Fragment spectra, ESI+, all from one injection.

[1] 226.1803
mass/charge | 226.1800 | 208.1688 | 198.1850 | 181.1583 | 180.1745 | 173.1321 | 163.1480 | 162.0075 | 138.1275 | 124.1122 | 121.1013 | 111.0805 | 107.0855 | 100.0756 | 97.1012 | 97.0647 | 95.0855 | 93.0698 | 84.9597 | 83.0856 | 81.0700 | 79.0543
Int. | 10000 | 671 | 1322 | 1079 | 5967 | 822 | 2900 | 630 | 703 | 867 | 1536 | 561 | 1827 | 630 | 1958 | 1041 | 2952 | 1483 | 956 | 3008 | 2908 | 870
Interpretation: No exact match. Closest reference: Brassylic acid, O=C(O)CCCCCCCCCCCC(=O)O ([M+H-H2O]+ 227.1642), shifted by -0.9840 (+HN -O). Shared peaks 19, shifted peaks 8. That gives C13H24NO2+. The formula is firmer than the structure. RT 202 s.

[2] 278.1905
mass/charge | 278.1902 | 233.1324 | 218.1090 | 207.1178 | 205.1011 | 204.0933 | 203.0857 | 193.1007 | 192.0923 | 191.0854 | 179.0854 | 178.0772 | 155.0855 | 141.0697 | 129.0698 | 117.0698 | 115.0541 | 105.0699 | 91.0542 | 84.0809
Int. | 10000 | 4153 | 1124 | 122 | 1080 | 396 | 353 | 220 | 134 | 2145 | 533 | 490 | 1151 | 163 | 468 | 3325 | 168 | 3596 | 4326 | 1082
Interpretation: Neutral formula C20H23N ([M+H]+); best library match Amitriptyline, SMILES CN(C)CCC=C1c2ccccc2CCc2ccccc21. RT 210 s.

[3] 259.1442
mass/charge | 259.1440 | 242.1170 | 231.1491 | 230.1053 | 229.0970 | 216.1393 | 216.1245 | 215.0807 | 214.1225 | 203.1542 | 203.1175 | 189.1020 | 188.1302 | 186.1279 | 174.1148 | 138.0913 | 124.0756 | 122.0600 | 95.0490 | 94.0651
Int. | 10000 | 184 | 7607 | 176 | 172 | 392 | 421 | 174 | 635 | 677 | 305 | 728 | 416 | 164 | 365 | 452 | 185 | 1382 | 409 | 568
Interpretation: Composition C15H19N2O2+; not identified further. Confidence 1.00. RT 203 s.

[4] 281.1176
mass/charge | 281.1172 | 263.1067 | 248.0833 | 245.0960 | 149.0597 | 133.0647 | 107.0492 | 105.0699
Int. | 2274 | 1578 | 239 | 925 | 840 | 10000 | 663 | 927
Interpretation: Composition C18H17O3+; not identified further. Confidence 0.98. RT 196 s.
Possible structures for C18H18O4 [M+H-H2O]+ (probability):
- Enterolactone, O=C1OCC(Cc2cccc(O)c2)C1Cc1cccc(O)c1 30%
- not listed 70%

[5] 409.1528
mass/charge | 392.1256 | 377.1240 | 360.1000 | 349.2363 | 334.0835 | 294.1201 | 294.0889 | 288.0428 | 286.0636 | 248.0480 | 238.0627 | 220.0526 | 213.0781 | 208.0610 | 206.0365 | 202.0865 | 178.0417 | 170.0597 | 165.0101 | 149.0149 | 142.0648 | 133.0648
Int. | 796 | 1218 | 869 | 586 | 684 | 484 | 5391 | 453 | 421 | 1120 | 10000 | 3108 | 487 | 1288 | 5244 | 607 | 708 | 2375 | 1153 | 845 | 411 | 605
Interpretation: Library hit: amlodipine; C20H25ClN2O5; [M+H]+; CCOC(=O)C1=C(COCCN)NC(C)=C(C(=O)OC)C1c1ccccc1Cl. RT 201 s.

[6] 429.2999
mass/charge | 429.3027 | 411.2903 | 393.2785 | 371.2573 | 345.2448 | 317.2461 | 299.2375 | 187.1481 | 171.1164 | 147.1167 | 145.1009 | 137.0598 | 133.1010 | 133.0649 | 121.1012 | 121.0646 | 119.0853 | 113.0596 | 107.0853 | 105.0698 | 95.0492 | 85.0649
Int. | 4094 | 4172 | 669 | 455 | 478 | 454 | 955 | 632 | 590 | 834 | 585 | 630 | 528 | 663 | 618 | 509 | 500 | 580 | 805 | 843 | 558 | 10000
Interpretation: Composition C27H41O4+; not identified further. Confidence 1.00. RT 203 s.

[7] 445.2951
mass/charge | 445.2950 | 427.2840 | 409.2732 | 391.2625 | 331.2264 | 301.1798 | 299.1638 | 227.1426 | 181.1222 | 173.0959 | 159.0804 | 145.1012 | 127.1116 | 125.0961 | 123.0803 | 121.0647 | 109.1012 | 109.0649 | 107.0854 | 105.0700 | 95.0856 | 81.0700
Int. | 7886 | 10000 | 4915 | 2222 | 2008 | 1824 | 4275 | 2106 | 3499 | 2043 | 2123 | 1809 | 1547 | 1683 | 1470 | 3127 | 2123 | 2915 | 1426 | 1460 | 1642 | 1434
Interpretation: Composition C27H41O5+; not identified further. Confidence 1.00. RT 224 s.

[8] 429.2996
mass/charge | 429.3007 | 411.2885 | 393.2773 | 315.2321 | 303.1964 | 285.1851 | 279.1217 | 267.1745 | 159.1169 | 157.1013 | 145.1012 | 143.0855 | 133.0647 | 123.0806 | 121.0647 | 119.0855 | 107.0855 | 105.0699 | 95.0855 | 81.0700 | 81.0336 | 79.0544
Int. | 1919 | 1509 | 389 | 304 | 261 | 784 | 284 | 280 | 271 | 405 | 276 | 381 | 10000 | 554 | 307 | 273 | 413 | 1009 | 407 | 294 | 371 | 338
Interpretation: Composition C27H41O4+; not identified further. Confidence 1.00. RT 236 s.

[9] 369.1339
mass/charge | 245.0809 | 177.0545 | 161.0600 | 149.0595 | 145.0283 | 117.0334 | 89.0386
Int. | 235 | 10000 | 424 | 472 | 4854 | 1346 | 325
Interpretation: Neutral formula C21H20O6 ([M+H]+); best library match curcumin, SMILES C(=CC(=O)CC(=O)C=Cc1ccc(O)c(OC)c1)c1ccc(O)c(OC)c1. RT 208 s.

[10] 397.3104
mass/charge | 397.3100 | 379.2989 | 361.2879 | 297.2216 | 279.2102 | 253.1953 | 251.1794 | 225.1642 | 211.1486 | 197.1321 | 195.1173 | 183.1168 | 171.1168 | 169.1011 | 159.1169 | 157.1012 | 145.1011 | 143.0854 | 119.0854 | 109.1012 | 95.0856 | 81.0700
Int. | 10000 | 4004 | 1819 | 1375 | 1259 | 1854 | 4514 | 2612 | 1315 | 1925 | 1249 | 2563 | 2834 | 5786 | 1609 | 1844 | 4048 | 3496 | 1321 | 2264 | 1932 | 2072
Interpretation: Composition C27H41O2+; not identified further. Likely class: Steroids and steroid derivatives. Possibly formed in the source. Confidence 1.00. RT 242 s.

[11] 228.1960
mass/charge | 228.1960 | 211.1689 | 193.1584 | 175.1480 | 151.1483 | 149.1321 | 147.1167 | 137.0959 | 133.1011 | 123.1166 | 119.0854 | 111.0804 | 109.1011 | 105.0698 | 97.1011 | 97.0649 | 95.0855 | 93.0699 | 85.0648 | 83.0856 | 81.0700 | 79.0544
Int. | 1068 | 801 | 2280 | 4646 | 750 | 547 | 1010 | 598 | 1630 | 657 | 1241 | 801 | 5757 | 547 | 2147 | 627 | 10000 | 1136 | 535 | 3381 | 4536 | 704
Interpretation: Composition C13H26NO2+; not identified further. Confidence 1.00. RT 233 s.

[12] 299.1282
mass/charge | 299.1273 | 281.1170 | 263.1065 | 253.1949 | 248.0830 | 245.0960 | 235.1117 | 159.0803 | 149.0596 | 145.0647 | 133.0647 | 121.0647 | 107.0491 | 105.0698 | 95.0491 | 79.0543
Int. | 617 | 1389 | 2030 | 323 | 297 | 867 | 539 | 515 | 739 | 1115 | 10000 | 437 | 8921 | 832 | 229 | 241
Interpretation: C18H18O4, seen as [M+H]+. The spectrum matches Enterolactone, O=C1OCC(Cc2cccc(O)c2)C1Cc1cccc(O)c1 (MSI level 2). RT 195 s.

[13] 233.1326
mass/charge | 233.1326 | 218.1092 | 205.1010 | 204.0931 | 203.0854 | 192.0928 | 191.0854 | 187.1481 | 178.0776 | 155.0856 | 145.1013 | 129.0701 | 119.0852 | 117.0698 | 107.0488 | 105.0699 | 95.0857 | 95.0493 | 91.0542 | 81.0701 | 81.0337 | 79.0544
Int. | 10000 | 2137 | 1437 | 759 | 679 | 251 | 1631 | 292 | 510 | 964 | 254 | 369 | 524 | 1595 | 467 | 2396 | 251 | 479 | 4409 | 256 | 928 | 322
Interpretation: Composition C18H17+; not identified further. Confidence 1.00. RT 210 s.

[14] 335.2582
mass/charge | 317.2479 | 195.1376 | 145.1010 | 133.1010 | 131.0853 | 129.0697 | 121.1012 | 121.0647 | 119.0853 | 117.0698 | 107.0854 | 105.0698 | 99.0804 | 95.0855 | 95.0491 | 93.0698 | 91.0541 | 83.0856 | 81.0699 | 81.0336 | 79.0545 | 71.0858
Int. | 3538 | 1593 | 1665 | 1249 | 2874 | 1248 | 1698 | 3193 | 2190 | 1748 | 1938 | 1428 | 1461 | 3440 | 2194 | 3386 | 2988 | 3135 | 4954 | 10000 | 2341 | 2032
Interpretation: Composition C21H35O3+; not identified further. Confidence 0.99. RT 226 s.

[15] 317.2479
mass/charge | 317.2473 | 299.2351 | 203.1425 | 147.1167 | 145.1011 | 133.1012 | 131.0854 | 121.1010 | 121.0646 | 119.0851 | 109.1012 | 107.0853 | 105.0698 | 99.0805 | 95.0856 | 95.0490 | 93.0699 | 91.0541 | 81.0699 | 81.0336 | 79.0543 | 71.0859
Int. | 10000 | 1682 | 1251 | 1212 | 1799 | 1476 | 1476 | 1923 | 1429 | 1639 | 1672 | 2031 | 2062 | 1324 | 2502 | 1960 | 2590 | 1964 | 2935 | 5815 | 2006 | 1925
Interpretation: Composition C21H33O2+; not identified further. Confidence 0.99. RT 225 s.

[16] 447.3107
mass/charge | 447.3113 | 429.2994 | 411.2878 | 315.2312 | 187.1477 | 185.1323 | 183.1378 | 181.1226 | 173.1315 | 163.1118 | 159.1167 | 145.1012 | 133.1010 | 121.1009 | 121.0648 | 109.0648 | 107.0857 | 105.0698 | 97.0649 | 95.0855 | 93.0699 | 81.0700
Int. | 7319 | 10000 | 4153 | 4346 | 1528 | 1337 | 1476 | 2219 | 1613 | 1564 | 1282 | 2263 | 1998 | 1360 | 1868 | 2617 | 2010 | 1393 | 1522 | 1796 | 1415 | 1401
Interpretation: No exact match. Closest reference: Hecogenin, CC1CCC2(OC1)OC1CC3C4CCC5CC(O)CCC5(C)C4CC(=O)C3(C)C1C2C ([M+H]+ 431.3156), shifted by +15.9949 (+O). 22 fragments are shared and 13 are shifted. So [M+H]+ of C27H42O5. Most simply an extra oxygen (hydroxylated or oxidized form), position undetermined. Treat the relationship as a lead only. RT 234 s.

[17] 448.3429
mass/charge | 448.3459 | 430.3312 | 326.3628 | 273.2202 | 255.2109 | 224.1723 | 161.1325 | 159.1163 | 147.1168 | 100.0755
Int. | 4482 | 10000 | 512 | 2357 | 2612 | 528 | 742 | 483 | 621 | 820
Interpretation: Composition C27H46NO4+; not identified further. Confidence 1.00. RT 201 s.

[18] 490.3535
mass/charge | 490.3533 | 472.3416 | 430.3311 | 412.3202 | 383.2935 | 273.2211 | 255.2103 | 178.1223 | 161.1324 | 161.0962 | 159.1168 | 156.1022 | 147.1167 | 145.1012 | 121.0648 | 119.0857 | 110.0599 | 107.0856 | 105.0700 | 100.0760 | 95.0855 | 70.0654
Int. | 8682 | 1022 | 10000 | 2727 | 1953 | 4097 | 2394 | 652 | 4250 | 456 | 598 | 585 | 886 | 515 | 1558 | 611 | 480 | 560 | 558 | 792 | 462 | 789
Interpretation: Composition C29H48NO5+; not identified further. Confidence 1.00. RT 205 s.

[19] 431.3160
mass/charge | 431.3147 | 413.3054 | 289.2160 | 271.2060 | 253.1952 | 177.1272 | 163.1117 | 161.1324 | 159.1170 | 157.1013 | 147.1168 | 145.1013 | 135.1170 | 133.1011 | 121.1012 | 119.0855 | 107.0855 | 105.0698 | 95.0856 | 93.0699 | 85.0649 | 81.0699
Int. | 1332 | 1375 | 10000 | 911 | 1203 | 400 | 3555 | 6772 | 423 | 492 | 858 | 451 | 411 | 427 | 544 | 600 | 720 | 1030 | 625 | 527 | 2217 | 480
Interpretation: Composition C27H43O4+; not identified further. Confidence 1.00. RT 204 s.

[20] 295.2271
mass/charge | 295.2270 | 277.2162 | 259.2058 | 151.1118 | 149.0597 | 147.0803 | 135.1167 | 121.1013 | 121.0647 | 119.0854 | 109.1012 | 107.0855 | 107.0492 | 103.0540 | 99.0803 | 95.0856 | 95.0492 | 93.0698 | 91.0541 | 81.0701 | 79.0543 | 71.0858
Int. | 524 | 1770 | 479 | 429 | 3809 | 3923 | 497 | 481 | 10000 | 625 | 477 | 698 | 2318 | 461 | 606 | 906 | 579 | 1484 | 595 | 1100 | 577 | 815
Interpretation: Composition C18H31O3+; not identified further. Confidence 1.00. RT 214 s.

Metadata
The study covers: Homo sapiens, Solanum lycopersicum
Acquired on: Q Exactive
Preparation in this study: Extraction in 70/30 MeOH/water, Oasis HLB SPE, resuspended with amitriptyline internal standard. UHPLC Kinetex C18 or C18 polar column, water/acetonitrile with formic acid, Q Exactive positive mode, data-dependent MS2.
Group: mixture percent fecal 1_fecal 2_tomato_serum: 100_0_0_0
Material: human fecal extract
Method: C18 chromatography, positive mode, Q Exactive
Extract: 70/30 methanol/water, SPE
Study: Gradient benchmark dataset for ordination methods (q-Orbitrap data only)
